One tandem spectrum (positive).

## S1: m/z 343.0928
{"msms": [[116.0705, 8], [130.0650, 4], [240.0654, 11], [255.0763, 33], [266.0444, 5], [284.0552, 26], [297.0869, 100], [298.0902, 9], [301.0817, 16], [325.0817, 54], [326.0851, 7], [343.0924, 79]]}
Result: Likely formula C17H14N2O6 ([M+H]+, ion C17H15N2O6+). Eluted at 176 s.
Assigned peaks: 130.0650 C9H8N+; 240.0654 C14H10NO3+ loss of C3H5NO3; 255.0763 C14H11N2O3+ loss of C3H4O3; 266.0444 C15H8NO4+ loss of C2H7NO2; 284.0552 C15H10NO5+ loss of C2H5NO; 297.0869 C16H13N2O4+ loss of CH2O2; 301.0817 C15H13N2O5+ loss of C2H2O; 325.0817 C17H13N2O5+ loss of H2O; 343.0924 C17H15N2O6+ (precursor)

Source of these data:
Source: Streptomyces sp.
MS platform: Q Exactive
Preparation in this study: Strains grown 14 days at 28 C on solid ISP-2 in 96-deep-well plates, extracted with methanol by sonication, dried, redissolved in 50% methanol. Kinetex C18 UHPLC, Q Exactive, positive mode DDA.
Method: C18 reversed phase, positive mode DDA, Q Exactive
Extract: methanol
Medium: ISP-2 agar
Material: culture extract
Time: 14 days
Title: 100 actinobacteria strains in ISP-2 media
